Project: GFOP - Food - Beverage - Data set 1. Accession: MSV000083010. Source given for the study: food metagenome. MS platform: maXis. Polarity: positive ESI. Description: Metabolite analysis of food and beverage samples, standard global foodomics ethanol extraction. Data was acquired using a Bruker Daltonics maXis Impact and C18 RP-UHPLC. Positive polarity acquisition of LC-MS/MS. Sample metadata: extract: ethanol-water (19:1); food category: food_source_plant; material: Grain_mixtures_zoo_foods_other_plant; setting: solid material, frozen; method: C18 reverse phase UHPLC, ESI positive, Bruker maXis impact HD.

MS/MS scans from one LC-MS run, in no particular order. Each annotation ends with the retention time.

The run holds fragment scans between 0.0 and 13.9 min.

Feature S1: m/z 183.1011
m/z: 183.101 Int.: 72 C10H15O3+ (precursor), m/z: 141.051 Int.: 11, m/z: 140.046 Int.: 100, m/z: 139.038 Int.: 3, m/z: 127.038 Int.: 6 C6H7O3+ (loss of C4H8), m/z: 123.043 Int.: 3
m/z: 119.085 Int.: 4, m/z: 112.050 Int.: 6, m/z: 111.046 Int.: 4, m/z: 109.101 Int.: 3, m/z: 101.023 Int.: 4, m/z: 95.049 Int.: 4
m/z: 85.027 Int.: 2, m/z: 83.013 Int.: 14 C4H3O2+
ID: Ion C10H15O3+, likely [M+H]+ of C10H14O3; structure open. Elutes at 4.42 min.
Chance of each structure for C10H14O3 [M+H]+: Germicidin I, Cc1c(O)cc(CC(C)C)oc1=O: 0.12; Germicidin J, CCCCc1cc(O)c(C)c(=O)o1: 0.05; none of these: 0.83

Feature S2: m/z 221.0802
m/z: 221.081 Int.: 76 C12H13O4+ (precursor), m/z: 207.060 Int.: 8, m/z: 206.057 Int.: 79, m/z: 205.048 Int.: 100 C11H9O4+ (loss of CH4), m/z: 179.033 Int.: 5 C9H7O4+ (loss of C3H6), m/z: 178.027 Int.: 4
m/z: 166.026 Int.: 3, m/z: 154.024 Int.: 2, m/z: 153.019 Int.: 6 C7H5O4+ (loss of C5H8), m/z: 151.037 Int.: 2, m/z: 139.039 Int.: 3, m/z: 91.055 Int.: 3
ID: Composition C12H13O4+; not identified further. Likely class: Benzopyrans. Elutes at 5.29 min.

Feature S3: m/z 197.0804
m/z: 179.071 Int.: 24 C10H11O3+ (loss of H2O), m/z: 164.046 Int.: 34, m/z: 163.037 Int.: 13 C9H7O3+ (loss of CH6O), m/z: 161.060 Int.: 28 C10H9O2+ (loss of 2 H2O), m/z: 151.075 Int.: 53 C9H11O2+ (loss of CH2O2), m/z: 139.038 Int.: 11 C7H7O3+ (loss of C3H6O)
m/z: 138.066 Int.: 34, m/z: 133.064 Int.: 10 C9H9O+ (loss of CH2O2 + H2O), m/z: 127.039 Int.: 9 C6H7O3+ (loss of C4H6O), m/z: 123.044 Int.: 100 C7H7O2+ (loss of C3H6O2), m/z: 115.055 Int.: 9 C9H7+ (loss of CH6O4), m/z: 113.060 Int.: 13 C6H9O2+ (loss of C4H4O2)
m/z: 111.043 Int.: 10 C6H7O2+ (loss of C4H6O2), m/z: 95.049 Int.: 11 C6H7O+
ID: Ion C10H13O4+, likely [M+H]+ of C10H12O4; structure open. Elutes at 4.88 min.
Chance of each structure for C10H12O4 [M+H]+: Phlorisobutyrophenone, CC(C)C(=O)c1c(O)cc(O)cc1O: 0.18; 1-(2,4,6-trihydroxyphenyl)butan-1-one, CCCC(=O)c1c(O)cc(O)cc1O: 0.12; 1-(2,4,6-trihydroxyphenyl)butan-2-one, CCC(=O)Cc1c(O)cc(O)cc1O: 0.07; 2',4',5'-Trihydroxybutyrophenone, CCCC(=O)c1cc(O)c(O)cc1O: 0.06; 1-(2,4-dihydroxy-6-methoxyphenyl)propan-1-one, CCC(=O)c1c(O)cc(O)cc1OC: 0.05; none of these: 0.52

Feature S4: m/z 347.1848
m/z: 329.173 Int.: 28 C20H25O4+ (loss of H2O), m/z: 311.166 Int.: 40, m/z: 305.137 Int.: 27 C17H21O5+ (loss of C3H6), m/z: 287.126 Int.: 43 C17H19O4+ (loss of C3H8O), m/z: 269.115 Int.: 44 C17H17O3+ (loss of C3H10O2), m/z: 259.132 Int.: 61 C16H19O3+ (loss of C4H8O2)
m/z: 241.122 Int.: 42 C16H17O2+, m/z: 235.133 Int.: 75 C14H19O3+, m/z: 217.122 Int.: 100 C14H17O2+, m/z: 217.085 Int.: 50 C13H13O3+, m/z: 193.085 Int.: 31 C11H13O3+, m/z: 189.126 Int.: 30 C13H17O+
m/z: 175.074 Int.: 52 C11H11O2+, m/z: 149.132 Int.: 27 C11H17+
ID: Composition C20H27O5+; not identified further. Elutes at 4.34 min.

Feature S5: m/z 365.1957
m/z: 347.184 Int.: 25 C20H27O5+ (loss of H2O), m/z: 329.174 Int.: 71 C20H25O4+ (loss of 2 H2O), m/z: 311.164 Int.: 47 C20H23O3+ (loss of 3 H2O), m/z: 305.138 Int.: 67 C17H21O5+ (loss of C3H8O), m/z: 287.128 Int.: 81 C17H19O4+ (loss of C3H10O2), m/z: 269.117 Int.: 66 C17H17O3+ (loss of C3H12O3)
m/z: 259.132 Int.: 92 C16H19O3+, m/z: 241.123 Int.: 34, m/z: 235.132 Int.: 96 C14H19O3+, m/z: 217.121 Int.: 100 C14H17O2+, m/z: 217.086 Int.: 50 C13H13O3+, m/z: 193.086 Int.: 42 C11H13O3+
m/z: 189.128 Int.: 25 C13H17O+, m/z: 175.075 Int.: 53 C11H11O2+
ID: Ion C20H29O6+, likely [M+H]+ of C20H28O6; structure open. Elutes at 4.42 min.
Chance of each structure for C20H28O6 [M+H]+: CC(C)C(=O)C1=C(O)C2(O)C(=O)CC3C(C)(C)C(C(C)(C)O)CC32C1=O: 0.19; none of these: 0.81

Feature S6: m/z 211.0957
m/z: 193.086 Int.: 21 C11H13O3+ (loss of H2O), m/z: 175.074 Int.: 13 C11H11O2+ (loss of 2 H2O), m/z: 165.092 Int.: 12, m/z: 164.044 Int.: 58, m/z: 163.039 Int.: 38 C9H7O3+ (loss of C2H8O), m/z: 155.033 Int.: 55 C7H7O4+ (loss of C4H8)
m/z: 153.055 Int.: 18 C8H9O3+ (loss of C3H6O), m/z: 151.039 Int.: 16 C8H7O3+ (loss of C3H8O), m/z: 139.039 Int.: 73 C7H7O3+ (loss of C4H8O), m/z: 137.060 Int.: 27 C8H9O2+ (loss of C3H6O2), m/z: 127.074 Int.: 33 C7H11O2+ (loss of C4H4O2), m/z: 127.039 Int.: 34 C6H7O3+ (loss of C5H8O)
m/z: 123.043 Int.: 100 C7H7O2+ (loss of C4H8O2), m/z: 109.063 Int.: 14 C7H9O+
ID: Ion C11H15O4+, likely [M+H]+ of C11H14O4; structure open. Elutes at 4.12 min.
Chance of each structure for C11H14O4 [M+H]+: 2-methylbutanoyl phloroglucinol, CCC(C)C(=O)c1c(O)cc(O)cc1O: 0.21; 4-hydroxy-3-(2-methylpentanoyl)pyran-2-one, CCCC(C)C(=O)c1c(O)ccoc1=O: 0.20; phlorisovalerophenone, CC(C)CC(=O)c1c(O)cc(O)cc1O: 0.05; 1-(2,4,6-trihydroxyphenyl)pentan-1-one, CCCCC(=O)c1c(O)cc(O)cc1O: 0.04; none of these: 0.50

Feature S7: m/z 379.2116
m/z: 277.143 Int.: 21 C16H21O4+, m/z: 261.148 Int.: 16 C16H21O3+, m/z: 259.132 Int.: 43 C16H19O3+, m/z: 221.080 Int.: 55 C12H13O4+, m/z: 217.121 Int.: 18 C14H17O2+, m/z: 209.080 Int.: 35 C11H13O4+
m/z: 203.070 Int.: 100 C12H11O3+, m/z: 191.070 Int.: 16 C11H11O3+, m/z: 179.070 Int.: 14 C10H11O3+, m/z: 175.075 Int.: 33 C11H11O2+, m/z: 167.033 Int.: 27 C8H7O4+, m/z: 161.059 Int.: 22 C10H9O2+
m/z: 149.059 Int.: 17 C9H9O2+, m/z: 135.080 Int.: 14 C9H11O+
ID: Ion C21H31O6+, likely [M+H]+ of C21H30O6; structure open. Elutes at 5.31 min.
Chance of each structure for C21H30O6 [M+H]+: CCC(C)C(=O)C1=C(O)C(O)(CC=C(C)C)C(O)(C(=O)CC=C(C)C)C1=O: 0.21; CC(C)=CCC1(O)C(=O)C(C(=O)CC(C)C)=C(O)C2=C1OC(C(C)(C)O)C2: 0.04; none of these: 0.75

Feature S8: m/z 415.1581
m/z: 415.158 Int.: 74 C17H28NaO10+ (precursor), m/z: 413.217 Int.: 4, m/z: 373.176 Int.: 3, m/z: 372.171 Int.: 14, m/z: 371.168 Int.: 100 C16H28NaO8+ (loss of CO2), m/z: 330.160 Int.: 3
m/z: 329.157 Int.: 30, m/z: 311.143 Int.: 3, m/z: 287.056 Int.: 7, m/z: 273.114 Int.: 4 C9H21O9+, m/z: 271.041 Int.: 3, m/z: 243.102 Int.: 3
m/z: 205.085 Int.: 3, m/z: 167.106 Int.: 8 C10H15O2+
ID: Ion C17H28NaO10+, likely [M+Na]+ of C17H28O10; structure open. Elutes at 4.02 min.

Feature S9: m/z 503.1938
m/z: 311.128 Int.: 11 C19H19O4+, m/z: 279.098 Int.: 8 C18H15O3+, m/z: 251.106 Int.: 11 C17H15O2+, m/z: 219.074 Int.: 8, m/z: 201.049 Int.: 8, m/z: 195.089 Int.: 7
m/z: 187.073 Int.: 20, m/z: 175.074 Int.: 19 C11H11O2+, m/z: 164.076 Int.: 16, m/z: 163.075 Int.: 100 C10H11O2+, m/z: 161.060 Int.: 31 C10H9O2+, m/z: 137.058 Int.: 67 C8H9O2+
m/z: 133.064 Int.: 10 C9H9O+, m/z: 131.048 Int.: 62 C9H7O+
ID: Composition C26H31O10+; not identified further. Elutes at 3.56 min.

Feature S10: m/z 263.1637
m/z: 203.103 Int.: 4, m/z: 178.092 Int.: 12, m/z: 177.090 Int.: 100 C11H13O2+ (loss of C5H10O), m/z: 175.074 Int.: 4, m/z: 159.080 Int.: 5 C11H11O+, m/z: 153.054 Int.: 4
m/z: 149.096 Int.: 7 C10H13O+, m/z: 149.058 Int.: 10 C9H9O2+, m/z: 143.085 Int.: 4 C11H11+, m/z: 136.047 Int.: 7, m/z: 135.043 Int.: 63 C8H7O2+, m/z: 135.014 Int.: 3
m/z: 131.088 Int.: 7, m/z: 97.065 Int.: 5 C6H9O+
ID: Composition C16H23O3+; not identified further. Elutes at 4.37 min.

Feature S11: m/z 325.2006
m/z: 267.159 Int.: 100 C15H23O4+ (loss of C3H6O), m/z: 249.146 Int.: 47 C15H21O3+ (loss of C3H8O2), m/z: 231.137 Int.: 48 C15H19O2+ (loss of C3H10O3), m/z: 217.123 Int.: 17, m/z: 197.116 Int.: 69 C11H17O3+, m/z: 179.107 Int.: 24 C11H15O2+
m/z: 177.091 Int.: 70 C11H13O2+, m/z: 175.075 Int.: 37 C11H11O2+, m/z: 163.075 Int.: 29 C10H11O2+, m/z: 149.095 Int.: 18 C10H13O+, m/z: 141.053 Int.: 27 C7H9O3+, m/z: 135.080 Int.: 21 C9H11O+
m/z: 125.060 Int.: 28 C7H9O2+, m/z: 123.080 Int.: 14 C8H11O+
ID: Composition C18H29O5+; not identified further. Elutes at 4.64 min.

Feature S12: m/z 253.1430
m/z: 253.142 Int.: 17 C14H21O4+ (precursor), m/z: 235.133 Int.: 27 C14H19O3+ (loss of H2O), m/z: 217.123 Int.: 18 C14H17O2+ (loss of 2 H2O), m/z: 179.072 Int.: 14, m/z: 161.059 Int.: 17, m/z: 151.074 Int.: 100 C9H11O2+
m/z: 147.082 Int.: 12, m/z: 137.059 Int.: 17 C8H9O2+, m/z: 137.024 Int.: 11, m/z: 123.079 Int.: 13 C8H11O+, m/z: 109.064 Int.: 94 C7H9O+, m/z: 85.065 Int.: 11 C5H9O+
m/z: 81.070 Int.: 43 C6H9+, m/z: 79.054 Int.: 10 C6H7+
ID: Composition C14H21O4+; not identified further. Elutes at 4.84 min.

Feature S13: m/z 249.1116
m/z: 194.053 Int.: 6, m/z: 193.049 Int.: 100 C10H9O4+ (loss of C4H8), m/z: 183.029 Int.: 11, m/z: 175.038 Int.: 5 C10H7O3+ (loss of C4H10O), m/z: 166.021 Int.: 6, m/z: 165.053 Int.: 20 C9H9O3+ (loss of C5H8O)
m/z: 165.018 Int.: 74 C8H5O4+ (loss of C6H12), m/z: 151.039 Int.: 4 C8H7O3+ (loss of C6H10O), m/z: 147.044 Int.: 6, m/z: 141.018 Int.: 7 C6H5O4+, m/z: 139.036 Int.: 2, m/z: 137.059 Int.: 2
m/z: 123.042 Int.: 4, m/z: 123.006 Int.: 5
ID: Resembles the [M+H]+ spectrum of Peucenin (CC(C)=CCc1c(O)cc2oc(C)cc(=O)c2c1O, m/z 261.1121); the precursor differs by -C. That gives C14H16O4 ([M+H]+). The formula is firmer than the structure. Elutes at 5.23 min.

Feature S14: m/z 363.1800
m/z: 327.158 Int.: 47 C20H23O4+ (loss of 2 H2O), m/z: 275.128 Int.: 45 C16H19O4+ (loss of C4H8O2), m/z: 257.116 Int.: 62 C16H17O3+, m/z: 233.117 Int.: 81 C14H17O3+, m/z: 219.100 Int.: 32 C13H15O3+, m/z: 219.065 Int.: 46 C12H11O4+
m/z: 215.106 Int.: 100 C14H15O2+, m/z: 205.121 Int.: 39 C13H17O2+, m/z: 201.054 Int.: 46 C12H9O3+, m/z: 191.070 Int.: 51 C11H11O3+, m/z: 187.112 Int.: 33 C13H15O+, m/z: 177.053 Int.: 43 C10H9O3+
m/z: 175.075 Int.: 76 C11H11O2+, m/z: 149.059 Int.: 45 C9H9O2+
ID: Ion C20H27O6+, likely [M+H]+ of C20H26O6; structure open. Elutes at 4.22 min.

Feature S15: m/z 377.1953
m/z: 331.190 Int.: 93 C20H27O4+ (loss of CH2O2), m/z: 313.180 Int.: 28 C20H25O3+ (loss of CH2O2 + H2O), m/z: 290.143 Int.: 15, m/z: 289.143 Int.: 100 C17H21O4+ (loss of C4H8O2), m/z: 275.128 Int.: 31 C16H19O4+, m/z: 271.133 Int.: 23 C17H19O3+
m/z: 261.147 Int.: 35 C16H21O3+, m/z: 247.132 Int.: 27 C15H19O3+, m/z: 233.116 Int.: 18 C14H17O3+, m/z: 187.114 Int.: 16, m/z: 177.126 Int.: 36 C12H17O+, m/z: 163.111 Int.: 17 C11H15O+
m/z: 135.117 Int.: 20 C10H15+, m/z: 135.079 Int.: 94 C9H11O+
ID: Ion C21H29O6+, likely [M+H]+ of C21H28O6; structure open. Elutes at 4.18 min.

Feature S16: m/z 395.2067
m/z: 359.186 Int.: 16 C21H27O5+ (loss of 2 H2O), m/z: 332.193 Int.: 23, m/z: 331.190 Int.: 100 C20H27O4+ (loss of CH2O2 + H2O), m/z: 313.181 Int.: 14 C20H25O3+ (loss of CH6O4), m/z: 290.147 Int.: 14, m/z: 289.143 Int.: 91 C17H21O4+
m/z: 275.126 Int.: 26 C16H19O4+, m/z: 271.131 Int.: 11, m/z: 261.148 Int.: 22 C16H21O3+, m/z: 247.133 Int.: 16 C15H19O3+, m/z: 187.113 Int.: 13, m/z: 187.076 Int.: 12 C12H11O2+
m/z: 177.127 Int.: 21 C12H17O+, m/z: 135.080 Int.: 49 C9H11O+
ID: Ion C21H31O7+, likely [M+H]+ of C21H30O7; structure open. Likely class: Prenol lipids. Elutes at 4.20 min.

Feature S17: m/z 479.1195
m/z: 339.124 Int.: 10 C20H19O5+, m/z: 318.070 Int.: 22, m/z: 317.066 Int.: 100 C16H13O7+, m/z: 302.035 Int.: 5, m/z: 285.075 Int.: 10 C16H13O5+, m/z: 227.124 Int.: 5
m/z: 220.066 Int.: 15, m/z: 219.065 Int.: 65 C12H11O4+, m/z: 211.167 Int.: 6, m/z: 177.048 Int.: 5, m/z: 165.018 Int.: 14 C8H5O4+, m/z: 151.042 Int.: 6
m/z: 145.048 Int.: 6 C6H9O4+
ID: Composition C22H23O12+; not identified further. Elutes at 4.13 min.

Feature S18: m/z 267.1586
m/z: 193.121 Int.: 9 C12H17O2+ (loss of C3H6O2), m/z: 175.078 Int.: 5, m/z: 147.111 Int.: 4, m/z: 139.078 Int.: 6, m/z: 139.038 Int.: 100 C7H7O3+, m/z: 121.102 Int.: 5 C9H13+
m/z: 121.027 Int.: 9 C7H5O2+, m/z: 113.059 Int.: 9 C6H9O2+, m/z: 111.043 Int.: 10 C6H7O2+, m/z: 109.065 Int.: 6 C7H9O+, m/z: 105.070 Int.: 6 C8H9+, m/z: 96.052 Int.: 4
m/z: 95.048 Int.: 28 C6H7O+, m/z: 93.034 Int.: 5 C6H5O+
ID: Ion C15H23O4+, likely [M+H]+ of C15H22O4; structure open. Elutes at 5.15 min.

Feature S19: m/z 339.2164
m/z: 281.174 Int.: 100 C16H25O4+ (loss of C3H6O), m/z: 263.164 Int.: 46 C16H23O3+ (loss of C3H8O2), m/z: 245.152 Int.: 24 C16H21O2+ (loss of C3H10O3), m/z: 209.116 Int.: 28 C12H17O3+, m/z: 207.102 Int.: 23 C12H15O3+, m/z: 197.117 Int.: 96 C11H17O3+
m/z: 191.105 Int.: 31 C12H15O2+, m/z: 189.090 Int.: 27, m/z: 181.086 Int.: 26 C10H13O3+, m/z: 179.106 Int.: 41 C11H15O2+, m/z: 177.089 Int.: 22 C11H13O2+, m/z: 155.070 Int.: 19 C8H11O3+
m/z: 151.111 Int.: 18 C10H15O+, m/z: 125.059 Int.: 31 C7H9O2+
ID: Composition C19H31O5+; not identified further. Elutes at 5.02 min.

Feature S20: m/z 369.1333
m/z: 369.133 Int.: 7 C21H21O6+ (precursor), m/z: 353.131 Int.: 4, m/z: 352.126 Int.: 18, m/z: 351.123 Int.: 100 C21H19O5+ (loss of H2O), m/z: 345.124 Int.: 5, m/z: 327.114 Int.: 3
m/z: 319.097 Int.: 5 C20H15O4+ (loss of CH6O2), m/z: 250.077 Int.: 3, m/z: 249.075 Int.: 19 C13H13O5+, m/z: 234.052 Int.: 3, m/z: 232.068 Int.: 3, m/z: 231.065 Int.: 27 C13H11O4+
m/z: 216.040 Int.: 3, m/z: 147.044 Int.: 8 C9H7O2+
ID: Ion C21H21O6+, likely [M+H]+ of C21H20O6; structure open. Elutes at 4.83 min.

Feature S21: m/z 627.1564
m/z: 624.032 Int.: 3, m/z: 465.103 Int.: 5 C21H21O12+, m/z: 329.157 Int.: 2, m/z: 320.046 Int.: 3, m/z: 319.045 Int.: 16 C15H11O8+, m/z: 305.055 Int.: 2
m/z: 304.053 Int.: 18, m/z: 303.050 Int.: 100 C15H11O7+
ID: Composition C27H31O17+; not identified further. Likely class: Flavonoids. Elutes at 3.52 min.
Chance of each structure: Delphinidin 3,5-diglucoside, OCC1OC(Oc2cc3c(OC4OC(CO)C(O)C(O)C4O)cc(O)cc3[o+]c2-c2cc(O)c(O)c(O)c2)C(O)C(O)C1O as [M]+: 0.17; q-Gal-glu, O=c1c(OC2OC(CO)C(O)C(O)C2O)c(-c2ccc(O)c(O)c2)oc2cc(OC3OC(CO)C(O)C(O)C3O)cc(O)c12 as [M+H]+: 0.08; none of these: 0.75

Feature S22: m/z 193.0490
m/z: 193.048 Int.: 13 C10H9O4+ (precursor), m/z: 183.030 Int.: 14, m/z: 166.026 Int.: 7, m/z: 165.054 Int.: 12 C9H9O3+ (loss of CO), m/z: 165.018 Int.: 100 C8H5O4+ (loss of C2H4), m/z: 147.044 Int.: 6 C9H7O2+ (loss of CH2O2)
m/z: 141.017 Int.: 12 C6H5O4+ (loss of C4H4), m/z: 138.064 Int.: 68, m/z: 123.040 Int.: 9, m/z: 123.006 Int.: 6, m/z: 119.049 Int.: 35 C8H7O+ (loss of C2H2O3), m/z: 110.070 Int.: 19
m/z: 97.028 Int.: 8 C5H5O2+ (loss of C5H4O2), m/z: 91.055 Int.: 12 C7H7+
ID: Composition C10H9O4+; not identified further. Elutes at 5.24 min.
